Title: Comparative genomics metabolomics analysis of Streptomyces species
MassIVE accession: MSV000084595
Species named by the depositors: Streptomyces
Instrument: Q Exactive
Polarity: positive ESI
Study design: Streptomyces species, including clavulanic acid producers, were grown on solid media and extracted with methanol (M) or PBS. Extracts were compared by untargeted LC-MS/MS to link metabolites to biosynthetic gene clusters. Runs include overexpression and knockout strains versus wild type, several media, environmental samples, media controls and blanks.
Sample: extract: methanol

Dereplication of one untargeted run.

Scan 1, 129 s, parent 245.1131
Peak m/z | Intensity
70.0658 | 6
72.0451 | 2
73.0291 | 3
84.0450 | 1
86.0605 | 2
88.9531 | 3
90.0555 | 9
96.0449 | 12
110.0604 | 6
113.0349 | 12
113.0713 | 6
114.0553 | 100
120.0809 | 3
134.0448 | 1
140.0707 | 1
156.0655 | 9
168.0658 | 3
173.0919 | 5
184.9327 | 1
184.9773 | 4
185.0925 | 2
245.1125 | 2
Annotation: Ion formula C10H17N2O5+; adduct and structure open. Confidence 0.99.
Peaks: 245.1125 C10H17N2O5+ (precursor) | 173.0919 C7H13N2O3+ (loss of C3H4O2) | 156.0655 C7H10NO3+ (loss of C3H7NO2) | 114.0553 C5H8NO2+ | 113.0713 C5H9N2O+ | 113.0349 C4H5N2O2+ | 110.0604 C6H8NO+ | 96.0449 C5H6NO+ | 90.0555 C3H8NO2+ | 70.0658 C4H8N+

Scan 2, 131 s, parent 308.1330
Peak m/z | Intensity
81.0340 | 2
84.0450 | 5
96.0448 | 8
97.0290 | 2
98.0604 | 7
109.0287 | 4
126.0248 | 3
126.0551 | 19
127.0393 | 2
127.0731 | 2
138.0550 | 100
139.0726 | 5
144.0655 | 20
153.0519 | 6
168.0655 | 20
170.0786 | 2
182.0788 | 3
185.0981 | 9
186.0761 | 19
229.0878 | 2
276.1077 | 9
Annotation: Ion C12H22NO8+, likely [M+H]+ of C12H21NO8; structure open. Likely class: Organooxygen compounds. Confidence 0.99.
Peaks: 276.1077 C11H18NO7+ (loss of CH4O) | 186.0761 C8H12NO4+ | 168.0655 C8H10NO3+ | 144.0655 C6H10NO3+ | 138.0550 C7H8NO2+ | 126.0551 C6H8NO2+ | 98.0604 C5H8NO+ | 96.0448 C5H6NO+ | 84.0450 C4H6NO+
Candidates for C12H21NO8 [M+H]+, with the chance of each: COC1OC(CO)C(O)C(OC(C)C(=O)O)C1NC(C)=O, p=0.47 | something else, p=0.53

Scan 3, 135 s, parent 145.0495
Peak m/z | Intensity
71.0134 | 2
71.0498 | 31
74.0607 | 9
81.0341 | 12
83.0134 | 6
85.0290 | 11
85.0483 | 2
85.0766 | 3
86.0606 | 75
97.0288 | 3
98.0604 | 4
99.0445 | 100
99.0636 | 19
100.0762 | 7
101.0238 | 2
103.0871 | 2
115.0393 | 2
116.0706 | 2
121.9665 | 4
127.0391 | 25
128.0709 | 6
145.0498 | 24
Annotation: Ion formula C6H9O4+; adduct and structure open. Confidence 1.00.
Peaks: 145.0498 C6H9O4+ (precursor) | 127.0391 C6H7O3+ (loss of H2O) | 99.0445 C5H7O2+ (loss of CH2O2) | 85.0290 C4H5O2+ (loss of C2H4O2) | 83.0134 C4H3O2+ (loss of C2H6O2) | 81.0341 C5H5O+ (loss of CH2O2 + H2O) | 71.0498 C4H7O+ (loss of C2H2O3)

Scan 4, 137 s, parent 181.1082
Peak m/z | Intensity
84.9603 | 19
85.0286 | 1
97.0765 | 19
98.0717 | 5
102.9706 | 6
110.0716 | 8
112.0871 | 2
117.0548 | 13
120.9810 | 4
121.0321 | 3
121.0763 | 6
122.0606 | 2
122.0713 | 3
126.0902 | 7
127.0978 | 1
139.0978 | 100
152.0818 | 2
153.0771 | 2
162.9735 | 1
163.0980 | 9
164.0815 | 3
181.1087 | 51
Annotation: Ion formula C8H13N4O+; adduct and structure open. Confidence 1.00.
Peaks: 181.1087 C8H13N4O+ (precursor) | 163.0980 C8H11N4+ (loss of H2O) | 139.0978 C6H11N4+ (loss of C2H2O) | 121.0763 C7H9N2+ (loss of CH4N2O) | 110.0716 C5H8N3+ (loss of C3H5NO) | 98.0717 C4H8N3+ (loss of C4H5NO) | 97.0765 C5H9N2+ (loss of C3H4N2O)

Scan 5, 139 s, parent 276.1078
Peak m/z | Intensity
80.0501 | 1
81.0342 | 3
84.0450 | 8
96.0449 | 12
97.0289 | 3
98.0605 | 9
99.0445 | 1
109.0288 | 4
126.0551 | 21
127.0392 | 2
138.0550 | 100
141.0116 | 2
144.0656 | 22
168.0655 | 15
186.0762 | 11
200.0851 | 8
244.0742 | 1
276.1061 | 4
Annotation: Ion formula C11H18NO7+; adduct and structure open. Confidence 1.00.
Peaks: 276.1061 C11H18NO7+ (precursor) | 186.0762 C8H12NO4+ (loss of C3H6O3) | 168.0655 C8H10NO3+ | 144.0656 C6H10NO3+ | 138.0550 C7H8NO2+ | 126.0551 C6H8NO2+ | 109.0288 C6H5O2+ | 98.0605 C5H8NO+ | 96.0449 C5H6NO+ | 84.0450 C4H6NO+

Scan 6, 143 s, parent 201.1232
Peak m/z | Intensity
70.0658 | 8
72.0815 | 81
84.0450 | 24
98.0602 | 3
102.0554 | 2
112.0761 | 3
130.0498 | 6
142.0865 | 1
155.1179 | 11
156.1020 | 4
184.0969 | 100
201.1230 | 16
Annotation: Ion C9H17N2O3+, likely [M+H]+ of C9H16N2O3; structure open. Confidence 0.75.
Peaks: 201.1230 C9H17N2O3+ (precursor) | 184.0969 C9H14NO3+ (loss of NH3) | 156.1020 C8H14NO2+ (loss of CH3NO) | 155.1179 C8H15N2O+ (loss of CH2O2) | 130.0498 C5H8NO3+ (loss of C4H9N) | 84.0450 C4H6NO+ | 72.0815 C4H10N+ | 70.0658 C4H8N+
Candidates for C9H16N2O3 [M+H]+, with the chance of each: 2-amino-5-oxo-5-pyrrolidin-1-ylpentanoic acid, NC(CCC(=O)N1CCCC1)C(=O)O (in silico), p=0.19 | something else, p=0.81

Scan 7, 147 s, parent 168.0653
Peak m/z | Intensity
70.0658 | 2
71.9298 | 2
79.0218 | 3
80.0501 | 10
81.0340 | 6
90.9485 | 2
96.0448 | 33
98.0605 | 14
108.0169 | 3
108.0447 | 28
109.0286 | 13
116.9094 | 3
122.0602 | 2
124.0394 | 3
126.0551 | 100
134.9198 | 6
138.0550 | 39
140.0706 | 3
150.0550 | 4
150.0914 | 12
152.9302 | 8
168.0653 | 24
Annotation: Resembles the [M+H-2H2O]+ spectrum of N-acetylglucosamine (CC(=O)NC1C(O)OC(CO)C(O)C1O, m/z 186.0761); the precursor differs by -H2O. That gives C8H10NO3+. The link is tentative.
Peaks: 168.0653 C8H10NO3+ (precursor) | 150.0550 C8H8NO2+ (loss of H2O) | 138.0550 C7H8NO2+ (loss of CH2O) | 126.0551 C6H8NO2+ (loss of C2H2O) | 109.0286 C6H5O2+ (loss of C2H5NO) | 108.0447 C6H6NO+ (loss of C2H4O2) | 98.0605 C5H8NO+ (loss of C3H2O2) | 96.0448 C5H6NO+ (loss of C3H4O2) | 81.0340 C5H5O+ (loss of C3H5NO2) | 80.0501 C5H6N+ (loss of C3H4O3) | 70.0658 C4H8N+ (loss of C4H2O3)

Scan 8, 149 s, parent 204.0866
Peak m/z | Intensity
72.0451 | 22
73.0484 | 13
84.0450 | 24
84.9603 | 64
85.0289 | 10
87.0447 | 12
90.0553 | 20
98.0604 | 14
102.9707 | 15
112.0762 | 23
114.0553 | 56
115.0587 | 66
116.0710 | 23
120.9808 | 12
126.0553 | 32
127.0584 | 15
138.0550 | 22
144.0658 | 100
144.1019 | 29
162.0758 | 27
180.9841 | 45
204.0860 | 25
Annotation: Ion formula C8H14NO5+; adduct and structure open. Confidence 0.99.
Peaks: 204.0860 C8H14NO5+ (precursor) | 162.0758 C6H12NO4+ (loss of C2H2O) | 144.0658 C6H10NO3+ (loss of C2H4O2) | 138.0550 C7H8NO2+ (loss of CH6O3) | 126.0553 C6H8NO2+ (loss of C2H6O3) | 116.0710 C5H10NO2+ (loss of C3H4O3) | 114.0553 C5H8NO2+ (loss of C3H6O3) | 112.0762 C6H10NO+ (loss of C2H4O4) | 98.0604 C5H8NO+ | 90.0553 C3H8NO2+ | 87.0447 C4H7O2+ | 85.0289 C4H5O2+ | 84.0450 C4H6NO+ | 72.0451 C3H6NO+
